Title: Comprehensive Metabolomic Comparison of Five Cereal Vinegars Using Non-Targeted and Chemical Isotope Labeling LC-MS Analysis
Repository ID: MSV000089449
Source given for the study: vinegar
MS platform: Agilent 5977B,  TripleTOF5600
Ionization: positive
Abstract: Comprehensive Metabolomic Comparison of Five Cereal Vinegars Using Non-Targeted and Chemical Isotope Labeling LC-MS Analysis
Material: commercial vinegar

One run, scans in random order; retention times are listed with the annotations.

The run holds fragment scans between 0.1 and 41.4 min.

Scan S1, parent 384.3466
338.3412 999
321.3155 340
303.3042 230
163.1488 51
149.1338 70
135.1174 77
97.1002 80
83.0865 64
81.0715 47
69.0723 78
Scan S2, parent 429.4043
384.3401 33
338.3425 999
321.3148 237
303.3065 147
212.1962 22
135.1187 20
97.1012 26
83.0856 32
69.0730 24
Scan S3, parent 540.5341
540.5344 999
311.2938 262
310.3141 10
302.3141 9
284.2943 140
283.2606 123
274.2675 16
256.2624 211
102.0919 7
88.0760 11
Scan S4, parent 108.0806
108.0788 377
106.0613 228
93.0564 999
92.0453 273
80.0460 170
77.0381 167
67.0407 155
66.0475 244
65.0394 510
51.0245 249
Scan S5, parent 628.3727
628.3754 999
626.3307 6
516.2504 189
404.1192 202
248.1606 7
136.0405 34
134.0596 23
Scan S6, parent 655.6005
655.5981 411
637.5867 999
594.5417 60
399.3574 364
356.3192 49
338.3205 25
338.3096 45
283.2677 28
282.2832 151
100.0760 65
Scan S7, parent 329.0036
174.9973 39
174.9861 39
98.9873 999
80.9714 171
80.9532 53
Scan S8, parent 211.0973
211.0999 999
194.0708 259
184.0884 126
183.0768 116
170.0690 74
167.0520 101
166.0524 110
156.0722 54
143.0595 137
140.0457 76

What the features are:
S1 (384.3466): Ion C23H46NO3+, likely [M+H]+ of C23H45NO3; structure open. RT = 34.5 min.
Peaks:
  83.0865 C6H11+
  135.1174 C10H15+
  149.1338 C11H17+
  163.1488 C12H19+
  303.3042 C22H39+ (CH7NO3 lost)
  321.3155 C22H41O+ (CH5NO2 lost)
  338.3412 C22H44NO+ (CH2O2 lost)
Ranked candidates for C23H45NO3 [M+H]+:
  23-amino-23-oxotricosanoic acid, NC(=O)CCCCCCCCCCCCCCCCCCCCCC(=O)O (0.14)
  other (0.86)
S2 (429.4043): The ion is C25H53N2O3+. RT = 34.5 min.
Peaks:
  303.3065 C22H39+
  321.3148 C22H41O+
  338.3425 C22H44NO+ (C3H9NO2 lost)
S3 (540.5341): The ion is C34H70NO3+. RT = 35.0 min.
Peaks:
  88.0760 C4H10NO+
  256.2624 C16H34NO+
  284.2943 C18H38NO+
  311.2938 C20H39O2+
  540.5344 C34H70NO3+ (precursor)
S4 (108.0806): Ion C7H10N+, likely [M+H]+ of C7H9N; structure open. Likely class: Pyridines and derivatives. RT = 36.1 min.
Peaks:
  65.0394 C5H5+ (C2H5N lost)
  77.0381 C6H5+ (CH5N lost)
  93.0564 C6H7N+•
S5 (628.3727): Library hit: Bemotrizinol; C38H49N3O5; [M+H]+; CCCCC(CC)COc1ccc(-c2nc(-c3ccc(OC)cc3)nc(-c3ccc(OCC(CC)CCCC)cc3O)n2)c(O)c1. RT = 37.5 min.
Peaks:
  134.0596 C8H8NO+
  136.0405 C7H6NO2+
  248.1606 C10H22N3O4+
  516.2504 C30H34N3O5+
  628.3754 C38H50N3O5+ (precursor)
S6 (655.6005): Ion C39H79N2O5+, likely [M+H]+ of C39H78N2O5; structure open. Likely class: Fatty Acyls. RT = 37.7 min.
Peaks:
  100.0760 C5H10NO+
  399.3574 C23H47N2O3+
  637.5867 C39H77N2O4+ (H2O lost)
  655.5981 C39H79N2O5+ (precursor)
Ranked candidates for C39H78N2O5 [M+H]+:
  CCCCCCCCCCCCCCCC(=O)N(CCO)CC(O)CN(CCO)C(=O)CCCCCCCCCCCCCCC (0.47)
  CCCCCCCCCCCCCCCC(=O)N(CCO)C(C(C)O)N(CCO)C(=O)CCCCCCCCCCCCCCC (0.13)
  other (0.40)
S7 (329.0036): Level 4: C10H9ClN6OS2 | [M+H]+. RT = 40.0 min.
Peaks:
  98.9873 C4H2ClN+•
S8 (211.0973): Ion C12H11N4+, likely [M+H]+ of C12H10N4; structure open. RT = 39.9 min.
Peaks:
  143.0595 C9H7N2+ (C3H4N2 lost)
  166.0524 C11H6N2+•
  184.0884 C11H10N3+ (HCN lost)
  194.0708 C12H8N3+ (NH3 lost)
  211.0999 C12H11N4+ (precursor)
Ranked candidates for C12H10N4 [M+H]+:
  2,3-Phenazinediamine, Nc1cc2nc3ccccc3nc2cc1N (0.39)
  other (0.61)
